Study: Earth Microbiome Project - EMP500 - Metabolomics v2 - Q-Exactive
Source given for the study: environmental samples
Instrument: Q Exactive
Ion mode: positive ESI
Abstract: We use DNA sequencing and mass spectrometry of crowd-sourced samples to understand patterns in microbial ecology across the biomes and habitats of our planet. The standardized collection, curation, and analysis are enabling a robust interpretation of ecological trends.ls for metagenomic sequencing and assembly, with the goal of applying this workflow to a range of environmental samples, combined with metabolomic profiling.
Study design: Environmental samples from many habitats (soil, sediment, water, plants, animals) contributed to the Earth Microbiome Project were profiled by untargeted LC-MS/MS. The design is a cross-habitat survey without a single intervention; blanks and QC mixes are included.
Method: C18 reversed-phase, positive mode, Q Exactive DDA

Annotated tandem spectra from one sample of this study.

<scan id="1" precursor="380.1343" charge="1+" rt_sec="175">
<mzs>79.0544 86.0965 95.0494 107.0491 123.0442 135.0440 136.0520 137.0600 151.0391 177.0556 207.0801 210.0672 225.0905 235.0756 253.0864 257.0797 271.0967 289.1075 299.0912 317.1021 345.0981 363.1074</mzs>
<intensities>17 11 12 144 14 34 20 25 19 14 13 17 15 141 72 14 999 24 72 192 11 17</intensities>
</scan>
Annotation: Likely formula C18H18O8 ([M+NH4]+, ion C18H22NO8+). (p = 0.97).
Peaks:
  m/z 317.1021 C17H17O6+
  m/z 299.0912 C17H15O5+
  m/z 271.0967 C16H15O4+
  m/z 253.0864 C16H13O3+
  m/z 235.0756 C16H11O2+
  m/z 107.0491 C7H7O+

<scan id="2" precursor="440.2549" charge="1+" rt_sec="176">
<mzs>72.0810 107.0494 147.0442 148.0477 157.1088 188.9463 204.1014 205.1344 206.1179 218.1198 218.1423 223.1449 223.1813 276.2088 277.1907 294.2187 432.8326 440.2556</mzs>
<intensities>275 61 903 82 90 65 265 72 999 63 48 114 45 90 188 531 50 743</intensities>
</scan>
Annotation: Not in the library, but it fragments like Dicoumaroyl Spermidine (O=C(C=Cc1ccc(O)cc1)NCCCCNCCCNC(=O)C=Cc1ccc(O)cc1) offset by +2.0157 = +H2. That gives C25H33N3O4 ([M+H]+). The formula is firmer than the structure.
Peaks:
  m/z 440.2556 C25H34N3O4+ precursor
  m/z 294.2187 C18H30O3+•
  m/z 277.1907 C16H25N2O2+
  m/z 223.1449 C12H19N2O2+
  m/z 206.1179 C12H16NO2+
  m/z 205.1344 C12H17N2O+
  m/z 204.1014 C12H14NO2+
  m/z 147.0442 C9H7O2+
  m/z 72.0810 C4H10N+

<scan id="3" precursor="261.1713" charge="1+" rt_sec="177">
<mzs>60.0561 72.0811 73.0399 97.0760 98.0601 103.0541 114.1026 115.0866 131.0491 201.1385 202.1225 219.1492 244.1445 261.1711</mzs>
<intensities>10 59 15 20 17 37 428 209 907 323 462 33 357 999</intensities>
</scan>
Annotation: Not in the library, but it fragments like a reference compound (C=CC(=O)NCCCCN=C(N)N) offset by +76.0313 = +C6H4. So [M+H]+ of C14H20N4O. The formula is firmer than the structure.
Peaks:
  m/z 261.1711 C14H21N4O+ precursor
  m/z 244.1445 C14H18N3O+
  m/z 219.1492 C13H19N2O+
  m/z 202.1225 C13H16NO+
  m/z 201.1385 C13H17N2+
  m/z 131.0491 C9H7O+
  m/z 115.0866 C5H11N2O+
  m/z 114.1026 C5H12N3+
  m/z 98.0601 C5H8NO+
  m/z 73.0399 C2H5N2O+
  m/z 72.0811 C4H10N+

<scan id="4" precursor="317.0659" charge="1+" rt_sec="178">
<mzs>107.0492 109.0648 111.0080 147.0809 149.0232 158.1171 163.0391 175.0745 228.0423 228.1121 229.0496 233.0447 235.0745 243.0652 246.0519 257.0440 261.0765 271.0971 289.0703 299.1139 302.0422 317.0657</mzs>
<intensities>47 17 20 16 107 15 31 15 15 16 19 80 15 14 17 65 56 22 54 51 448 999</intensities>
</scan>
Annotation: The ion is C16H13O7+. (p = 1.00).
Peaks:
  m/z 317.0657 C16H13O7+ precursor
  m/z 302.0422 C15H10O7+•
  m/z 289.0703 C15H13O6+
  m/z 261.0765 C14H13O5+
  m/z 257.0440 C14H9O5+
  m/z 233.0447 C12H9O5+
  m/z 229.0496 C13H9O4+
  m/z 163.0391 C9H7O3+
  m/z 149.0232 C8H5O3+
  m/z 111.0080 C5H3O3+
  m/z 107.0492 C7H7O+

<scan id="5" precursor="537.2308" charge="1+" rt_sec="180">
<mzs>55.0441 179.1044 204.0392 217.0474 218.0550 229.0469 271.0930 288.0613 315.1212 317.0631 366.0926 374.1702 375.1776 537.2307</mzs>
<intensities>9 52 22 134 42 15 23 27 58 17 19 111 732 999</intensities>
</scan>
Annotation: Likely formula C25H38O11 ([M+Na]+, ion C25H38NaO11+). (p = 0.95).
Peaks:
  m/z 537.2307 C25H38NaO11+ precursor
  m/z 375.1776 C19H28NaO6+
  m/z 374.1702 C19H27NaO6+•
  m/z 315.1212 C16H20NaO5+
  m/z 217.0474 C10H10NaO4+
  m/z 179.1044 C9H16NaO2+

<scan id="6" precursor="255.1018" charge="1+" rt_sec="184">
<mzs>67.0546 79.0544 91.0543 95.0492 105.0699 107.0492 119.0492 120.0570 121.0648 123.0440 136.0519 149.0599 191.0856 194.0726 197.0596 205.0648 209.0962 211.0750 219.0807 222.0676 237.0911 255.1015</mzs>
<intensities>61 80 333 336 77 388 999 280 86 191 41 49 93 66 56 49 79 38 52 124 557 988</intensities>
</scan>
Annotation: The ion is C16H15O3+. (p = 0.99).
Peaks:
  m/z 255.1015 C16H15O3+ precursor
  m/z 237.0911 C16H13O2+
  m/z 222.0676 C15H10O2+•
  m/z 219.0807 C16H11O+
  m/z 209.0962 C15H13O+
  m/z 205.0648 C15H9O+
  m/z 197.0596 C13H9O2+
  m/z 191.0856 C15H11+
  m/z 149.0599 C9H9O2+
  m/z 123.0440 C7H7O2+
  m/z 121.0648 C8H9O+
  m/z 120.0570 C8H8O+•
  m/z 119.0492 C8H7O+
  m/z 107.0492 C7H7O+
  m/z 105.0699 C8H9+
  m/z 95.0492 C6H7O+
  m/z 91.0543 C7H7+
  m/z 79.0544 C6H7+
  m/z 67.0546 C5H7+

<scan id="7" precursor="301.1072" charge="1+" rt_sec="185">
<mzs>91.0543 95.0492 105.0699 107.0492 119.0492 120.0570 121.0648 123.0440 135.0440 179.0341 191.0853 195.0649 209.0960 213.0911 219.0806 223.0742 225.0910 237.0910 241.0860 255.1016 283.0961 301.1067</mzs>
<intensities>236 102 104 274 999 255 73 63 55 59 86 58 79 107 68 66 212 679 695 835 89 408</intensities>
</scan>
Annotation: The ion is C17H17O5+. (p = 1.00).
Peaks:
  m/z 301.1067 C17H17O5+ precursor
  m/z 283.0961 C17H15O4+
  m/z 255.1016 C16H15O3+
  m/z 241.0860 C15H13O3+
  m/z 237.0910 C16H13O2+
  m/z 225.0910 C15H13O2+
  m/z 219.0806 C16H11O+
  m/z 213.0911 C14H13O2+
  m/z 209.0960 C15H13O+
  m/z 195.0649 C10H11O4+
  m/z 191.0853 C15H11+
  m/z 179.0341 C9H7O4+
  m/z 135.0440 C8H7O2+
  m/z 123.0440 C7H7O2+
  m/z 121.0648 C8H9O+
  m/z 120.0570 C8H8O+•
  m/z 119.0492 C8H7O+
  m/z 107.0492 C7H7O+
  m/z 105.0699 C8H9+
  m/z 95.0492 C6H7O+
  m/z 91.0543 C7H7+

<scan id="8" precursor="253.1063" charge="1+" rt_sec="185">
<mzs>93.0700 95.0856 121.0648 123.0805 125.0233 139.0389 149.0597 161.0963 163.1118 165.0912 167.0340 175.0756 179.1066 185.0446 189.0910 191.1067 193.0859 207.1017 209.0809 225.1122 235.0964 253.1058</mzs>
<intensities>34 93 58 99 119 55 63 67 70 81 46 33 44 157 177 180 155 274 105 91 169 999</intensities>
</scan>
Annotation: The ion is C13H17O5+. (p = 0.98).
Peaks:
  m/z 253.1058 C13H17O5+ precursor
  m/z 235.0964 C13H15O4+
  m/z 225.1122 C12H17O4+
  m/z 209.0809 C11H13O4+
  m/z 207.1017 C12H15O3+
  m/z 193.0859 C11H13O3+
  m/z 191.1067 C12H15O2+
  m/z 189.0910 C12H13O2+
  m/z 185.0446 C8H9O5+
  m/z 179.1066 C11H15O2+
  m/z 175.0756 C11H11O2+
  m/z 167.0340 C8H7O4+
  m/z 165.0912 C10H13O2+
  m/z 163.1118 C11H15O+
  m/z 161.0963 C11H13O+
  m/z 149.0597 C9H9O2+
  m/z 139.0389 C7H7O3+
  m/z 125.0233 C6H5O3+
  m/z 123.0805 C8H11O+
  m/z 121.0648 C8H9O+
  m/z 95.0856 C7H11+
  m/z 93.0700 C7H9+

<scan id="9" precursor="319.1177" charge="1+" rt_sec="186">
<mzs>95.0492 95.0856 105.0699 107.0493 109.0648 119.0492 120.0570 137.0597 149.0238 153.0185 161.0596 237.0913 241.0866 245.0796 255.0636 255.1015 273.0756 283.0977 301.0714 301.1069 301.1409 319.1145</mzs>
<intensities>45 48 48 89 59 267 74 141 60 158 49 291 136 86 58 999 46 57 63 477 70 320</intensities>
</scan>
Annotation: Likely formula C17H18O6 ([M+H]+, ion C17H19O6+). (p = 0.91).
Peaks:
  m/z 319.1145 C17H19O6+ precursor
  m/z 301.1069 C17H17O5+
  m/z 273.0756 C15H13O5+
  m/z 255.1015 C16H15O3+
  m/z 241.0866 C15H13O3+
  m/z 237.0913 C16H13O2+
  m/z 161.0596 C10H9O2+
  m/z 153.0185 C7H5O4+
  m/z 149.0238 C8H5O3+
  m/z 137.0597 C8H9O2+
  m/z 119.0492 C8H7O+
  m/z 109.0648 C7H9O+
  m/z 107.0493 C7H7O+
  m/z 105.0699 C8H9+
  m/z 95.0856 C7H11+
  m/z 95.0492 C6H7O+

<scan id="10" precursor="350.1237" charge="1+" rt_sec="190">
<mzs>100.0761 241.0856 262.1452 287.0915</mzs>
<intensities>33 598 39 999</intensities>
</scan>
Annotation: The ion is C17H20NO7+. (p = 0.98).
Peaks:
  m/z 287.0915 C16H15O5+
  m/z 241.0856 C15H13O3+

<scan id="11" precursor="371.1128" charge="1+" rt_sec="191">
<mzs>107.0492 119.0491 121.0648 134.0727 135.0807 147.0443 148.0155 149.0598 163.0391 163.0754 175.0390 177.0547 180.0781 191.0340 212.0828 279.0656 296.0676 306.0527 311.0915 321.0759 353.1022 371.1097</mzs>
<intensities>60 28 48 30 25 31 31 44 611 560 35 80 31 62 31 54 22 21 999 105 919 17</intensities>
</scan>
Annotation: Likely formula C20H18O7 ([M+H]+, ion C20H19O7+). (p = 0.99).
Peaks:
  m/z 371.1097 C20H19O7+ precursor
  m/z 353.1022 C20H17O6+
  m/z 321.0759 C19H13O5+
  m/z 311.0915 C18H15O5+
  m/z 279.0656 C17H11O4+
  m/z 191.0340 C10H7O4+
  m/z 177.0547 C10H9O3+
  m/z 163.0754 C10H11O2+
  m/z 163.0391 C9H7O3+
  m/z 149.0598 C9H9O2+
  m/z 121.0648 C8H9O+
  m/z 107.0492 C7H7O+

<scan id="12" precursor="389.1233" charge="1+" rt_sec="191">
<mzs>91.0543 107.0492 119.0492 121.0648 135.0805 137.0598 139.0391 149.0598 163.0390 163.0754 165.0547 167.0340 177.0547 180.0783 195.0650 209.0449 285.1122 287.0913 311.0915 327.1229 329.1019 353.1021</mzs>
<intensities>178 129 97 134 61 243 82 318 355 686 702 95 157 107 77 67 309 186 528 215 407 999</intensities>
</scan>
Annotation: The ion is C20H21O8+. (p = 1.00).
Peaks:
  m/z 353.1021 C20H17O6+
  m/z 329.1019 C18H17O6+
  m/z 327.1229 C19H19O5+
  m/z 311.0915 C18H15O5+
  m/z 287.0913 C16H15O5+
  m/z 285.1122 C17H17O4+
  m/z 209.0449 C10H9O5+
  m/z 195.0650 C10H11O4+
  m/z 180.0783 C10H12O3+•
  m/z 177.0547 C10H9O3+
  m/z 167.0340 C8H7O4+
  m/z 165.0547 C9H9O3+
  m/z 163.0754 C10H11O2+
  m/z 163.0390 C9H7O3+
  m/z 149.0598 C9H9O2+
  m/z 139.0391 C7H7O3+
  m/z 137.0598 C8H9O2+
  m/z 135.0805 C9H11O+
  m/z 121.0648 C8H9O+
  m/z 119.0492 C8H7O+
  m/z 107.0492 C7H7O+
  m/z 91.0543 C7H7+

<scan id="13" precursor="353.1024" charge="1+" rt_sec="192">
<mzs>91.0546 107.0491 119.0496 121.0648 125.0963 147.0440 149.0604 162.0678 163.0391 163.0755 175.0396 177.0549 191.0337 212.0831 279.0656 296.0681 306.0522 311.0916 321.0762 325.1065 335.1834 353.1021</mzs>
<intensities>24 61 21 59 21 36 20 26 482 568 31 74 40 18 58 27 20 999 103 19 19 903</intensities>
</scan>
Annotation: The ion is C20H17O6+. (p = 0.98).
Peaks:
  m/z 353.1021 C20H17O6+ precursor
  m/z 321.0762 C19H13O5+
  m/z 311.0916 C18H15O5+
  m/z 279.0656 C17H11O4+
  m/z 191.0337 C10H7O4+
  m/z 177.0549 C10H9O3+
  m/z 163.0755 C10H11O2+
  m/z 163.0391 C9H7O3+
  m/z 121.0648 C8H9O+
  m/z 107.0491 C7H7O+

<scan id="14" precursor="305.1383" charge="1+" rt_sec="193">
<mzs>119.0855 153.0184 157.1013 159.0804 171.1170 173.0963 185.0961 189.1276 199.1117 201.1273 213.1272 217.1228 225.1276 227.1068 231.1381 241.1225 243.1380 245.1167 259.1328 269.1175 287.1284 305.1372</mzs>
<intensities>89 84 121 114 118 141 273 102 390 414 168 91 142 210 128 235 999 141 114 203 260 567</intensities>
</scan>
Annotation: The ion is C17H21O5+. (p = 1.00).
Peaks:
  m/z 305.1372 C17H21O5+ precursor
  m/z 287.1284 C17H19O4+
  m/z 269.1175 C17H17O3+
  m/z 259.1328 C16H19O3+
  m/z 245.1167 C15H17O3+
  m/z 243.1380 C16H19O2+
  m/z 241.1225 C16H17O2+
  m/z 231.1381 C15H19O2+
  m/z 227.1068 C15H15O2+
  m/z 225.1276 C16H17O+
  m/z 217.1228 C14H17O2+
  m/z 213.1272 C15H17O+
  m/z 201.1273 C14H17O+
  m/z 199.1117 C14H15O+
  m/z 189.1276 C13H17O+
  m/z 185.0961 C13H13O+
  m/z 173.0963 C12H13O+
  m/z 171.1170 C13H15+
  m/z 159.0804 C11H11O+
  m/z 157.1013 C12H13+
  m/z 153.0184 C7H5O4+
  m/z 119.0855 C9H11+

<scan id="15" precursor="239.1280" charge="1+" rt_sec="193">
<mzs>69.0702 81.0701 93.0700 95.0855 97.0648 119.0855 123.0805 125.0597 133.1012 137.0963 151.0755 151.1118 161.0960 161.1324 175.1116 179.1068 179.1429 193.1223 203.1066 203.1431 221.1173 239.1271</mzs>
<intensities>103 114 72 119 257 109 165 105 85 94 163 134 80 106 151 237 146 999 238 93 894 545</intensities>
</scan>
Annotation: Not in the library, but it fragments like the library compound (CC(C(=O)O)=C1CCC2(C)CCC(=O)C(C)C2C1=O) offset by -26.0157 = -C2H2. Likely C13H18O4, observed as [M+H]+. The scaffold is a hypothesis.
Peaks:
  m/z 239.1271 C13H19O4+ precursor
  m/z 221.1173 C13H17O3+
  m/z 203.1066 C13H15O2+
  m/z 193.1223 C12H17O2+
  m/z 179.1068 C11H15O2+
  m/z 175.1116 C12H15O+
  m/z 161.0960 C11H13O+
  m/z 151.1118 C10H15O+
  m/z 151.0755 C9H11O2+
  m/z 137.0963 C9H13O+
  m/z 125.0597 C7H9O2+
  m/z 123.0805 C8H11O+
  m/z 119.0855 C9H11+
  m/z 97.0648 C6H9O+
  m/z 95.0855 C7H11+
  m/z 93.0700 C7H9+
  m/z 81.0701 C6H9+
  m/z 69.0702 C5H9+

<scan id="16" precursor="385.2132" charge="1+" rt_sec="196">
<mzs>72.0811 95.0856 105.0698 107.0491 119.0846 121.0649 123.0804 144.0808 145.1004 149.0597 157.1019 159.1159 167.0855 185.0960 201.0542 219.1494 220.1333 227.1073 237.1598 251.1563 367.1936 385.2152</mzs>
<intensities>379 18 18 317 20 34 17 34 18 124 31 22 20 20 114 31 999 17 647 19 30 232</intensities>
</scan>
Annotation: The ion is C22H29N2O4+. (p = 0.98).
Peaks:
  m/z 385.2152 C22H29N2O4+ precursor
  m/z 237.1598 C13H21N2O2+
  m/z 220.1333 C13H18NO2+
  m/z 201.0542 C12H9O3+
  m/z 149.0597 C9H9O2+
  m/z 107.0491 C7H7O+
  m/z 72.0811 C4H10N+

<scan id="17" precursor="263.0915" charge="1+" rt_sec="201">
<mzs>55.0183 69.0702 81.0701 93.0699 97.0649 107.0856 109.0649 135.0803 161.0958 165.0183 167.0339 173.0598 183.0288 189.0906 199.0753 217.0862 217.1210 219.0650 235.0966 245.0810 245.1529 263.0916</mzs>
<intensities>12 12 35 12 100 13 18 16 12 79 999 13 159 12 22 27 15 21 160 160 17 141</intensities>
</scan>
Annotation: The ion is C14H15O5+. (p = 0.99).
Peaks:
  m/z 263.0916 C14H15O5+ precursor
  m/z 245.0810 C14H13O4+
  m/z 235.0966 C13H15O4+
  m/z 183.0288 C8H7O5+
  m/z 167.0339 C8H7O4+
  m/z 165.0183 C8H5O4+
  m/z 97.0649 C6H9O+

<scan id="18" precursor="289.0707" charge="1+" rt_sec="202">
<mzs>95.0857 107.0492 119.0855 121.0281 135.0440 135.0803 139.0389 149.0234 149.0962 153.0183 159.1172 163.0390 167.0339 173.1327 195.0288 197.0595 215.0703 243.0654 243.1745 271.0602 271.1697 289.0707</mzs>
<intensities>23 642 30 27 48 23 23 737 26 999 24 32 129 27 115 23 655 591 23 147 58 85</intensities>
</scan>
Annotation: Level 2: Dihydrokaempferol | C15H12O6 | [M+H]+ | O=C1c2c(O)cc(O)cc2OC(c2ccc(O)cc2)C1O.
Peaks:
  m/z 289.0707 C15H13O6+ precursor
  m/z 271.0602 C15H11O5+
  m/z 243.0654 C14H11O4+
  m/z 215.0703 C13H11O3+
  m/z 197.0595 C13H9O2+
  m/z 195.0288 C9H7O5+ (*C1Oc2cc(O)cc(O)c2C(=O)C1O)
  m/z 167.0339 C8H7O4+
  m/z 153.0183 C7H5O4+
  m/z 149.0234 C8H5O3+
  m/z 135.0440 C8H7O2+
  m/z 121.0281 C7H5O2+
  m/z 107.0492 C7H7O+

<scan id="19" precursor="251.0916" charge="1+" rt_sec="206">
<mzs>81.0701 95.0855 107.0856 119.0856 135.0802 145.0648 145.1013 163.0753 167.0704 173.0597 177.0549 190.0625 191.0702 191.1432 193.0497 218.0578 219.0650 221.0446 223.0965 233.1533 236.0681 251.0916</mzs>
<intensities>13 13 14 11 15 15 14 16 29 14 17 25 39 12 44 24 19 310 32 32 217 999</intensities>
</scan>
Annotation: Likely formula C13H14O5 ([M+H]+, ion C13H15O5+). (p = 0.91).
Peaks:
  m/z 251.0916 C13H15O5+ precursor
  m/z 236.0681 C12H12O5+•
  m/z 223.0965 C12H15O4+
  m/z 221.0446 C11H9O5+
  m/z 219.0650 C12H11O4+
  m/z 193.0497 C10H9O4+
  m/z 191.0702 C11H11O3+
  m/z 177.0549 C10H9O3+
  m/z 173.0597 C11H9O2+
  m/z 167.0704 C9H11O3+
  m/z 163.0753 C10H11O2+
  m/z 145.0648 C10H9O+
  m/z 135.0802 C9H11O+
  m/z 107.0856 C8H11+
  m/z 95.0855 C7H11+
  m/z 81.0701 C6H9+

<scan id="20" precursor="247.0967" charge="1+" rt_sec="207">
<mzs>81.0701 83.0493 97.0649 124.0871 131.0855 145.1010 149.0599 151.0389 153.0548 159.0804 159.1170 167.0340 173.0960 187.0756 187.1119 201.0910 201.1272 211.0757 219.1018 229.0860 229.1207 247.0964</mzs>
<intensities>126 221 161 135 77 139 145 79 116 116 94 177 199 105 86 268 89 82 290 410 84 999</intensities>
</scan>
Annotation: The ion is C14H15O4+. (p = 1.00).
Peaks:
  m/z 247.0964 C14H15O4+ precursor
  m/z 229.0860 C14H13O3+
  m/z 219.1018 C13H15O3+
  m/z 211.0757 C14H11O2+
  m/z 201.0910 C13H13O2+
  m/z 187.0756 C12H11O2+
  m/z 173.0960 C12H13O+
  m/z 167.0340 C8H7O4+
  m/z 159.0804 C11H11O+
  m/z 153.0548 C8H9O3+
  m/z 151.0389 C8H7O3+
  m/z 149.0599 C9H9O2+
  m/z 131.0855 C10H11+
  m/z 97.0649 C6H9O+
  m/z 83.0493 C5H7O+
  m/z 81.0701 C6H9+

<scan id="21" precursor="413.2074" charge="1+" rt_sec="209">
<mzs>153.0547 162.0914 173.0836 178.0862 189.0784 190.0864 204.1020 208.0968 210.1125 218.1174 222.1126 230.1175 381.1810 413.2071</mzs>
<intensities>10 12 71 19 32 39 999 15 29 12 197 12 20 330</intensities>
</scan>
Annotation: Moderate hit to Reserpiline, CC1OC=C(C(=O)OC)C2CC3c4[nH]c5cc(OC)c(OC)cc5c4CCN3CC12; C23H28N2O5 as [M+H]+. The formula is firmer than the structure.
Peaks:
  m/z 413.2071 C23H29N2O5+ precursor
  m/z 381.1810 C22H25N2O4+
  m/z 230.1175 C14H16NO2+
  m/z 222.1126 C12H16NO3+
  m/z 218.1174 C13H16NO2+
  m/z 210.1125 C11H16NO3+
  m/z 208.0968 C11H14NO3+
  m/z 204.1020 C12H14NO2+
  m/z 190.0864 C11H12NO2+
  m/z 178.0862 C10H12NO2+
  m/z 162.0914 C10H12NO+
  m/z 153.0547 C8H9O3+

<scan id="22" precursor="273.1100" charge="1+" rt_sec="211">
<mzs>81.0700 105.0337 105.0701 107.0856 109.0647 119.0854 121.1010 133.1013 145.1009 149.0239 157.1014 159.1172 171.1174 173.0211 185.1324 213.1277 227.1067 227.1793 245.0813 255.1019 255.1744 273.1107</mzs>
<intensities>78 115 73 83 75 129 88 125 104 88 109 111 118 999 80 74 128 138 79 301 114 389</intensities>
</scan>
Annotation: The ion is C14H18NaO4+. This ion alone may not settle the call. (p = 0.95).
Peaks:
  m/z 273.1107 C14H18NaO4+ precursor
  m/z 173.0211 C8H6NaO3+
  m/z 171.1174 C13H15+
  m/z 157.1014 C12H13+
  m/z 149.0239 C8H5O3+
  m/z 119.0854 C9H11+
  m/z 109.0647 C7H9O+
  m/z 107.0856 C8H11+
  m/z 105.0701 C8H9+
  m/z 105.0337 C7H5O+
  m/z 81.0700 C6H9+

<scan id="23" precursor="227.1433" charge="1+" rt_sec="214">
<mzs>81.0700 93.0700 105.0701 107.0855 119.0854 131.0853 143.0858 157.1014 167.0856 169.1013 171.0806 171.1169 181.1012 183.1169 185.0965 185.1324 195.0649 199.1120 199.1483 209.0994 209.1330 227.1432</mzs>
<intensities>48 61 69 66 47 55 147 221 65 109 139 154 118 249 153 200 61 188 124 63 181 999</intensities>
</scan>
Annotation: The ion is C16H19O+. (p = 1.00).
Peaks:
  m/z 227.1432 C16H19O+ precursor
  m/z 209.1330 C16H17+
  m/z 199.1483 C15H19+
  m/z 199.1120 C14H15O+
  m/z 185.1324 C14H17+
  m/z 185.0965 C13H13O+
  m/z 183.1169 C14H15+
  m/z 181.1012 C14H13+
  m/z 171.1169 C13H15+
  m/z 171.0806 C12H11O+
  m/z 169.1013 C13H13+
  m/z 167.0856 C13H11+
  m/z 157.1014 C12H13+
  m/z 143.0858 C11H11+
  m/z 131.0853 C10H11+
  m/z 119.0854 C9H11+
  m/z 107.0855 C8H11+
  m/z 105.0701 C8H9+
  m/z 93.0700 C7H9+
  m/z 81.0700 C6H9+

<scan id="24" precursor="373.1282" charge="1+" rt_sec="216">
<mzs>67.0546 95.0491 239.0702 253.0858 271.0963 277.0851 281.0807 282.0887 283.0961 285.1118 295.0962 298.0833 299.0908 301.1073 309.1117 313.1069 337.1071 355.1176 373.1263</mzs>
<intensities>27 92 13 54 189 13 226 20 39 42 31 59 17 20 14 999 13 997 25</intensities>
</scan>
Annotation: The ion is C20H21O7+. (p = 0.98).
Peaks:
  m/z 373.1263 C20H21O7+ precursor
  m/z 355.1176 C20H19O6+
  m/z 313.1069 C18H17O5+
  m/z 285.1118 C17H17O4+
  m/z 281.0807 C17H13O4+
  m/z 271.0963 C16H15O4+
  m/z 253.0858 C16H13O3+
  m/z 95.0491 C6H7O+

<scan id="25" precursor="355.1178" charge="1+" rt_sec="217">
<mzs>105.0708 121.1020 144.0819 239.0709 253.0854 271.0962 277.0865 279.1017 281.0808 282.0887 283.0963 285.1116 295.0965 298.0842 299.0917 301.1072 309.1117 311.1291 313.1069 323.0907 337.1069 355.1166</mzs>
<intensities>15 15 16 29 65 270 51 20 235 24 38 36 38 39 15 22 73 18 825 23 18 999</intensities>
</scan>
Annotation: The ion is C20H19O6+. (p = 1.00).
Peaks:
  m/z 355.1166 C20H19O6+ precursor
  m/z 313.1069 C18H17O5+
  m/z 309.1117 C19H17O4+
  m/z 295.0965 C18H15O4+
  m/z 285.1116 C17H17O4+
  m/z 283.0963 C17H15O4+
  m/z 281.0808 C17H13O4+
  m/z 277.0865 C18H13O3+
  m/z 271.0962 C16H15O4+
  m/z 253.0854 C16H13O3+
